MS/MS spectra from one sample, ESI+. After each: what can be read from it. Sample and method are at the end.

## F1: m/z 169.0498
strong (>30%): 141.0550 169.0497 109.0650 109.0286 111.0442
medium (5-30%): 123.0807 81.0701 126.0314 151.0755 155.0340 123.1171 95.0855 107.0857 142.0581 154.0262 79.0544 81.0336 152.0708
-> Assigned ions: 141.0550 C7H9O3+, 111.0442 C6H7O2+, 109.0286 C6H5O2+, 81.0701 C6H9+. Ion C8H9O4+, likely [M+H]+ of C8H8O4; structure open. Elutes at 1.9 min.
Candidates for C8H8O4 [M+H]+, with the chance of each: 2,6-Dimethoxyquinone, COC1=CC(=O)C=C(OC)C1=O, p=18% | 2,5-Dimethoxy-1,4-benzoquinone, COC1=CC(=O)C(OC)=CC1=O, p=14% | 4,5-dimethoxycyclohexa-3,5-diene-1,2-dione, COC1=CC(=O)C(=O)C=C1OC, p=5% | 3,5-dimethoxycyclohexa-3,5-diene-1,2-dione, COC1=CC(=O)C(=O)C(OC)=C1, p=4% | something else, p=59%

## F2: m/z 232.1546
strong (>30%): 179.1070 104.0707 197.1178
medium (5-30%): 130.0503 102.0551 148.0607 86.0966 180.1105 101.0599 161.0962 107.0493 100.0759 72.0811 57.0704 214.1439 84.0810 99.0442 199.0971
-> Peaks explained: 179.1070 C11H15O2+, 104.0707 C4H10NO2+. Ion formula C11H22NO4+; adduct and structure open. Elutes at 1.8 min.

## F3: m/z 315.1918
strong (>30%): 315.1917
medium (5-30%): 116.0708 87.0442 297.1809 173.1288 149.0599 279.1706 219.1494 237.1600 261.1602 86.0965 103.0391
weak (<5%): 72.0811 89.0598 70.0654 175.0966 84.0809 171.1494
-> Fragment formulas: 116.0708 C5H10NO2+, 87.0442 C4H7O2+. Ion formula probably C15H27N2O5+. Elutes at 2.0 min.

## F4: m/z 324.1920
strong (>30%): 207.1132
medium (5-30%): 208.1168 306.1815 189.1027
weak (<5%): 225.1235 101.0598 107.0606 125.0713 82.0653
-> Fragment formulas: 306.1815 C16H24N3O3+, 207.1132 C11H15N2O2+. Ion formula probably C16H26N3O4+. Elutes at 1.8 min.

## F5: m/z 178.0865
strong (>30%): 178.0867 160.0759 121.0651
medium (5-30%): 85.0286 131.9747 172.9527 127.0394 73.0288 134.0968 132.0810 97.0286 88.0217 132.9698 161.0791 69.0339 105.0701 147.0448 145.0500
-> Fragment formulas: 160.0759 C10H10NO+, 134.0968 C9H12N+, 132.0810 C9H10N+, 121.0651 C8H9O+, 85.0286 C4H5O2+, 73.0288 C3H5O2+. Ion formula probably C10H12NO2+. Elutes at 1.9 min.

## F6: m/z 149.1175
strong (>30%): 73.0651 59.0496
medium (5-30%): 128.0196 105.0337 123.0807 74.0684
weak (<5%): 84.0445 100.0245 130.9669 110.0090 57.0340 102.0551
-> Fragment formulas: 73.0651 C4H9O+, 59.0496 C3H7O+. Ion C7H17O3+, likely [M+H]+ of C7H16O3; structure open. Likely class: Organooxygen compounds. Elutes at 1.7 min.

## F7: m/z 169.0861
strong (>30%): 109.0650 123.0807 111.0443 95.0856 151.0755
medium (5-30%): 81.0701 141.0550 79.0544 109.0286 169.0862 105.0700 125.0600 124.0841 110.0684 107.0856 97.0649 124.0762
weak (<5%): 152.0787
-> Peaks explained: 123.0807 C8H11O+, 111.0443 C6H7O2+, 109.0650 C7H9O+, 95.0856 C7H11+. Ion formula C9H13O3+; adduct and structure open. Elutes at 1.7 min.
Candidates for C9H12O3 [M+H]+, with the chance of each: 3-methyl-2-(3-oxobutyl)-2H-furan-5-one, CC(=O)CCC1OC(=O)C=C1C, p=18% | Epoxyoxophorone, CC1(C)CC(=O)C2OC2(C)C1=O, p=4% | 2-(3-oxobutyl)cyclopentane-1,3-dione, CC(=O)CCC1C(=O)CCC1=O, p=3% | CC(=O)CCC1=C(C)COC1=O (in silico), p=3% | something else, p=72%

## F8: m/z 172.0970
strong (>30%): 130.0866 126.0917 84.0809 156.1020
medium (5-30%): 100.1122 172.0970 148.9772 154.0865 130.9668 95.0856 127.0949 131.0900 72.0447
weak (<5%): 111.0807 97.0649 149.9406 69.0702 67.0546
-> Main product ions: 130.0866 C6H12NO2+, 126.0917 C7H12NO+, 100.1122 C6H14N+, 84.0809 C5H10N+. Ion formula C8H14NO3+; adduct and structure open. Elutes at 1.9 min.

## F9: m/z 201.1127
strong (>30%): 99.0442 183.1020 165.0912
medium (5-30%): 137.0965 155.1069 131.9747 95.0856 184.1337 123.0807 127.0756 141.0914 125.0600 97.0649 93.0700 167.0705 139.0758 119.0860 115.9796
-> Fragment formulas: 183.1020 C10H15O3+, 165.0912 C10H13O2+, 137.0965 C9H13O+, 99.0442 C5H7O2+. Ion formula C10H17O4+; adduct and structure open. Elutes at 1.9 min.

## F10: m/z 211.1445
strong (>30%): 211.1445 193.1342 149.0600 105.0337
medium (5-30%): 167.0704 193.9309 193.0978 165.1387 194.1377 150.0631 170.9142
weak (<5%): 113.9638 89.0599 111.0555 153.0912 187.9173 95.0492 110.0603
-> Main product ions: 193.1342 C11H17N2O+, 165.1387 C10H17N2+, 153.0912 C9H13O2+, 111.0555 C5H7N2O+, 105.0337 C7H5O+, 95.0492 C6H7O+. Ion formula C11H19N2O2+; adduct and structure open. Elutes at 1.8 min.

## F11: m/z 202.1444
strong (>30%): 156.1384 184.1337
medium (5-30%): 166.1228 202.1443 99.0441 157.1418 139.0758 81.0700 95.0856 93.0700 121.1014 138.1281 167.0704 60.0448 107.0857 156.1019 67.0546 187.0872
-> Ion C10H20NO3+, likely [M+H]+ of C10H19NO3; structure open. Elutes at 1.9 min.

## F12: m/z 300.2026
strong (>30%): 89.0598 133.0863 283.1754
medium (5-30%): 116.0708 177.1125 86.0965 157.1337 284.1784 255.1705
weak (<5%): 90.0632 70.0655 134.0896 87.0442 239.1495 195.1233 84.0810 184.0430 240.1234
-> Peaks explained: 283.1754 C12H27O7+, 133.0863 C6H13O3+, 89.0598 C4H9O2+. Ion formula C12H30NO7+; adduct and structure open. Likely class: Organooxygen compounds. Elutes at 1.9 min.

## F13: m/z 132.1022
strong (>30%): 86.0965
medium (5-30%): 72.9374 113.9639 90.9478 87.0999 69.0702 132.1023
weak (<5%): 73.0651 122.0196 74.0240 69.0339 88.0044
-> Ion C6H14NO2+, likely [M+H]+ of C6H13NO2; structure open. Elutes at 1.8 min.
Candidates for C6H13NO2 [M+H]+, with the chance of each: Leucine, CC(C)CC(N)C(=O)O, p=22% | Isoleucine, CCC(C)C(N)C(=O)O, p=12% | Norleucine, CCCCC(N)C(=O)O, p=5% | something else, p=61%

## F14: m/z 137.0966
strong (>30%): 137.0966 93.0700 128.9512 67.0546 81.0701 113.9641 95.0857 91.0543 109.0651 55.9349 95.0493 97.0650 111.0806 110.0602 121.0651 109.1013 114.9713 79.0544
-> Fragments: 93.0700 C7H9+, 67.0546 C5H7+. Ion formula C9H13O+; adduct and structure open. Elutes at 1.8 min.

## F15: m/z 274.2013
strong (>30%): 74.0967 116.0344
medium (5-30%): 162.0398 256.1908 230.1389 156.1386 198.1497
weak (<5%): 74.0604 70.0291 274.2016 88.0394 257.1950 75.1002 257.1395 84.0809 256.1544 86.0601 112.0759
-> Fragment formulas: 256.1908 C14H26NO3+, 116.0344 C4H6NO3+, 74.0967 C4H12N+. Ion formula probably C14H28NO4+. Elutes at 1.7 min.

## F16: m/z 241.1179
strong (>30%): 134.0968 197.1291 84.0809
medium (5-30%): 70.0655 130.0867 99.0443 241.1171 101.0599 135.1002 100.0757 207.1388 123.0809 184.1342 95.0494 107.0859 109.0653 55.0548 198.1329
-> Assigned ions: 197.1291 C10H17N2O2+, 134.0968 C9H12N+, 130.0867 C6H12NO2+, 99.0443 C5H7O2+, 84.0809 C5H10N+, 70.0655 C4H8N+. Ion formula C11H17N2O4+; adduct and structure open. Elutes at 1.7 min.

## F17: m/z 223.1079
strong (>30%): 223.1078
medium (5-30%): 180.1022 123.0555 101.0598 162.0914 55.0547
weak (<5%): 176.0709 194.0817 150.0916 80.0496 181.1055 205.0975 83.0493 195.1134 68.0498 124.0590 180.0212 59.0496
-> Ion formula C11H15N2O3+; adduct and structure open. Elutes at 2.0 min.

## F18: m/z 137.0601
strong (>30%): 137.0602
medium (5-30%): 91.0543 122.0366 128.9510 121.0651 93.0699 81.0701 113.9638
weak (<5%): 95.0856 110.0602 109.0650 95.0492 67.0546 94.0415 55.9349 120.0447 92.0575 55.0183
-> Fragments: 93.0699 C7H9+, 91.0543 C7H7+, 81.0701 C6H9+. Ion formula C8H9O2+; adduct and structure open. Elutes at 1.9 min.

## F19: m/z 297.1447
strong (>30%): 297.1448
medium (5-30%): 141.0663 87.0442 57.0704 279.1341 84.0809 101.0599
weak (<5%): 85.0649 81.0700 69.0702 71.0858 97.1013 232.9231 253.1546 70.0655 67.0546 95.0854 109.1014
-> Peaks explained: 279.1341 C14H19N2O4+, 141.0663 C6H9N2O2+, 87.0442 C4H7O2+, 57.0704 C4H9+. Ion formula probably C14H21N2O5+. Elutes at 1.8 min.

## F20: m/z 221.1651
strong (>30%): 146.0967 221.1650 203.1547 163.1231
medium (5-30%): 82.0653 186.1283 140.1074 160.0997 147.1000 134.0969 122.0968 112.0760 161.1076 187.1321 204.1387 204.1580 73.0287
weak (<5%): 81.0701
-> Assigned ions: 203.1547 C13H19N2+, 163.1231 C10H15N2+, 146.0967 C10H12N+, 82.0653 C5H8N+. Ion C13H21N2O+, likely [M+H]+ of C13H20N2O; structure open. Elutes at 1.9 min.

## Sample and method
Organism or sample type: Homo sapiens
MS platform: Q Exactive
Study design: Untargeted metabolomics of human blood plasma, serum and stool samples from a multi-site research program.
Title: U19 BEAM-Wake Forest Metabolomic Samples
